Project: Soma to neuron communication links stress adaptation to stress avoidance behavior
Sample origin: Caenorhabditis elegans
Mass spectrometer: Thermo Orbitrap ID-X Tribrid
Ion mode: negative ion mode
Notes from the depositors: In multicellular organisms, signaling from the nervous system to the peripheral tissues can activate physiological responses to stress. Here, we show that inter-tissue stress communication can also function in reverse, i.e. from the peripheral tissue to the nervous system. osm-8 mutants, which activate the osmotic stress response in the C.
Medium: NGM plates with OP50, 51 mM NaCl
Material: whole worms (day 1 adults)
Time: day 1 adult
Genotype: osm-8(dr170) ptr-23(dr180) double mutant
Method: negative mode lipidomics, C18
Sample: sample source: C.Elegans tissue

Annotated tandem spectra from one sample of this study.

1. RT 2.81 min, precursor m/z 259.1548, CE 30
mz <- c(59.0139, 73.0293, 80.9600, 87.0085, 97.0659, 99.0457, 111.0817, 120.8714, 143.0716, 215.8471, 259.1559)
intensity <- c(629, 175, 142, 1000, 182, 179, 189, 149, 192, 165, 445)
label <- c("C2H3O2-", "C3H5O2-", NA, "C3H3O3-", "C6H9O-", "C5H7O2-", "C7H11O-", NA, "C7H11O3-", NA, "precursor")
Result: Composition C13H23O5-; not identified further.

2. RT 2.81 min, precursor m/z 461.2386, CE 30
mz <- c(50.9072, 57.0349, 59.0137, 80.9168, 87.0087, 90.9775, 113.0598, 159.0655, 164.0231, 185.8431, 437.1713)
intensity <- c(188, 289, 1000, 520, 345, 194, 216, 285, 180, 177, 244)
label <- c(NA, "C3H5O-", "C2H3O2-", NA, "C3H3O3-", NA, "C6H9O2-", "C7H11O4-", NA, NA, NA)
Result: Composition C22H37O10-; not identified further.

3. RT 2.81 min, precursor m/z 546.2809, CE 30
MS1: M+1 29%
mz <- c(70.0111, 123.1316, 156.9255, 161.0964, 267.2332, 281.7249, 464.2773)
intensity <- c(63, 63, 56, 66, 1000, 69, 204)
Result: No confident match or formula.

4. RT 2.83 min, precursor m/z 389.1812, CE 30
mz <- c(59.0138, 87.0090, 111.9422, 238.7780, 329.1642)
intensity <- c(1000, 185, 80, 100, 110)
label <- c("C2H3O2-", "C3H3O3-", NA, NA, NA)
Result: Composition C18H29O9-; not identified further.

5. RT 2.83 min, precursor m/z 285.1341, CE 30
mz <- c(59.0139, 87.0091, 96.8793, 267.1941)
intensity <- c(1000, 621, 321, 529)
label <- c("C2H3O2-", "C3H3O3-", NA, NA)
Result: Composition C14H21O6-; not identified further.

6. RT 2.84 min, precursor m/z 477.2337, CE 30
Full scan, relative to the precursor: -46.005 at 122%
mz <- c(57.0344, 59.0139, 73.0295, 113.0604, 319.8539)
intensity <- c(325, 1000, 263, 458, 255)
label <- c("C3H5O-", "C2H3O2-", "C3H5O2-", "C6H9O2-", NA)
Result: Composition C22H37O11-; not identified further.

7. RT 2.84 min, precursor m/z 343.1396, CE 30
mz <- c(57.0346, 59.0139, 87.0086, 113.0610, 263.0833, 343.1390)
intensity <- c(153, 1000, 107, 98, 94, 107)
label <- c("C3H5O-", "C2H3O2-", "C3H3O3-", "C6H9O2-", NA, "precursor")
Result: Composition C16H23O8-; not identified further.

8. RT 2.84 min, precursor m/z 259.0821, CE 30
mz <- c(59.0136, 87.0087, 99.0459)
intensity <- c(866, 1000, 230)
label <- c("C2H3O2-", "C3H3O3-", "C5H7O2-")
Result: Composition C11H15O7-; not identified further.

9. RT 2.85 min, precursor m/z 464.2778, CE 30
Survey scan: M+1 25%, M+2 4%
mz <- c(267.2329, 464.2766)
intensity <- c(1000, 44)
label <- c("C17H31O2-", "precursor")
Result: [M-H]- of LPE 17:1, C22H44NO7P (rule-based lipid annotation). Possibly an in-source product of 3.

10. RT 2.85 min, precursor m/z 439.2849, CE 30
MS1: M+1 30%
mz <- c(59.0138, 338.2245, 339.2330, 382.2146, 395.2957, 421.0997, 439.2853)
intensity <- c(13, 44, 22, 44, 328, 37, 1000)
label <- c(NA, "C23H30O2-•", "C23H31O2-", "C24H30O4-•", "C27H39O2- (CO2 lost)", NA, "precursor")
Result: Likely formula C28H40O4 ([M-H]-, ion C28H39O4-).

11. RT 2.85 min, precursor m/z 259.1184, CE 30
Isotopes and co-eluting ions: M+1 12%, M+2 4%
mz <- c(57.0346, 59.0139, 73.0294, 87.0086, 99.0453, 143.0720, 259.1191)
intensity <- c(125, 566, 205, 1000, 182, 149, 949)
label <- c("C3H5O-", "C2H3O2-", "C3H5O2-", "C3H3O3-", "C5H7O2-", "C7H11O3-", "precursor")
Result: Composition C12H19O6-; not identified further.

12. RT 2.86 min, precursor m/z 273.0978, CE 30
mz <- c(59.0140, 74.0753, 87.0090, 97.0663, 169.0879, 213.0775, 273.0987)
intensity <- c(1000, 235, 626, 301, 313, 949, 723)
label <- c("C2H3O2-", NA, "C3H3O3-", "C6H9O-", "C9H13O3-", "C10H13O5- (C2H4O2 lost)", "precursor")
Result: Composition C12H17O7-; not identified further.

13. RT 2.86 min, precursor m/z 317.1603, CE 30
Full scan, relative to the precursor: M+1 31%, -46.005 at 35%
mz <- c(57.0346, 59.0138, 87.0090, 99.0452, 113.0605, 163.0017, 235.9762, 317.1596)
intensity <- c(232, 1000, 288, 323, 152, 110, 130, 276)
label <- c("C3H5O-", "C2H3O2-", "C3H3O3-", "C5H7O2-", "C6H9O2-", NA, NA, "precursor")
Result: Composition C15H25O7-; not identified further.

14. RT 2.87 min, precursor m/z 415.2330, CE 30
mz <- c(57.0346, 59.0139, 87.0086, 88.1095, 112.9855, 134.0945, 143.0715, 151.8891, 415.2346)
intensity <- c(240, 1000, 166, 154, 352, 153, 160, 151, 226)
label <- c("C3H5O-", "C2H3O2-", "C3H3O3-", NA, NA, NA, "C7H11O3-", NA, "precursor")
Result: Composition C21H35O8-; not identified further.

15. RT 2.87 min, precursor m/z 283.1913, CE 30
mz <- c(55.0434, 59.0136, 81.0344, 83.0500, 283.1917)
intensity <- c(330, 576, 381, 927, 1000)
label <- c(NA, "C2H3O2-", "C5H5O-", "C5H7O-", "precursor")
Result: Composition C16H27O4-; not identified further.

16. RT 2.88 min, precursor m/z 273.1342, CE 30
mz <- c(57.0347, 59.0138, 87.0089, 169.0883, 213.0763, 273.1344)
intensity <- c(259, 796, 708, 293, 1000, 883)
label <- c("C3H5O-", "C2H3O2-", "C3H3O3-", NA, "C10H13O5- (C3H8O lost)", "precursor")
Result: Composition C13H21O6-; not identified further.

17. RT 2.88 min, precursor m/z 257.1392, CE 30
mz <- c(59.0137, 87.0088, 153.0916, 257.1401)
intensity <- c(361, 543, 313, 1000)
label <- c("C2H3O2-", "C3H3O3-", "C9H13O2-", "precursor")
Result: Composition C13H21O5-; not identified further.

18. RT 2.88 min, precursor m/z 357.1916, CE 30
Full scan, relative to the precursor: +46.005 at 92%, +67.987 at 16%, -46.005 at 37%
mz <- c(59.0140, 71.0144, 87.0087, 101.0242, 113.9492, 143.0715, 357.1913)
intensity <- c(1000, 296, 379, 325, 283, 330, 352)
label <- c("C2H3O2-", "C3H3O2-", "C3H3O3-", "C4H5O3-", NA, "C7H11O3-", "precursor")
Result: Composition C18H29O7-; not identified further.

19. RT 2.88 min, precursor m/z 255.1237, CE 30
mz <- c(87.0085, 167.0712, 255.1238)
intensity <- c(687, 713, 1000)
label <- c("C3H3O3-", "C9H11O3- (C4H8O2 lost)", "precursor")
Result: Composition C13H19O5-; not identified further. This ion alone may not settle the call.

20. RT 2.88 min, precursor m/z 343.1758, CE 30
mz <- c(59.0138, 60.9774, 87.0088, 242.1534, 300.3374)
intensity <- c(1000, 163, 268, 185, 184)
label <- c("C2H3O2-", NA, "C3H3O3-", NA, NA)
Result: Composition C17H27O7-; not identified further.

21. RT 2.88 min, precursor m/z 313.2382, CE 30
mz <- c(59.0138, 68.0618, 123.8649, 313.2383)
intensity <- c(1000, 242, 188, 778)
label <- c("C2H3O2-", NA, NA, "precursor")
Result: Composition C18H33O4-; not identified further.

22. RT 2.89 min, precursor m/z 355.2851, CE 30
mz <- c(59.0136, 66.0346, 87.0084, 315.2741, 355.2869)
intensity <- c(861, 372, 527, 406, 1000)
label <- c("C2H3O2-", NA, "C3H3O3-", NA, "precursor")
Result: Composition C21H39O4-; not identified further.

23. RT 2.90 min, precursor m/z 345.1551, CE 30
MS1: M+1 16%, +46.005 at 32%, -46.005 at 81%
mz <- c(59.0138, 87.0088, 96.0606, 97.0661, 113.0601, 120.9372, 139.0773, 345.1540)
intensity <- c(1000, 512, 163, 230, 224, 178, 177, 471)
label <- c("C2H3O2-", "C3H3O3-", NA, "C6H9O-", "C6H9O2-", NA, "C8H11O2-", "precursor")
Result: Composition C16H25O8-; not identified further.

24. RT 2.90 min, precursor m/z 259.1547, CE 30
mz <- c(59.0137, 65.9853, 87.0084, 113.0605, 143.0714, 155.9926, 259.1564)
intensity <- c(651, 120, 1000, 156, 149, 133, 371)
label <- c("C2H3O2-", NA, "C3H3O3-", "C6H9O2-", "C7H11O3-", NA, "precursor")
Result: Composition C13H23O5-; not identified further.

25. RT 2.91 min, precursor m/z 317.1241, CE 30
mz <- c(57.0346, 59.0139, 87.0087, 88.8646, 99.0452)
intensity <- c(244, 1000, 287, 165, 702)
label <- c("C3H5O-", "C2H3O2-", "C3H3O3-", NA, "C5H7O2-")
Result: Composition C14H21O8-; not identified further.
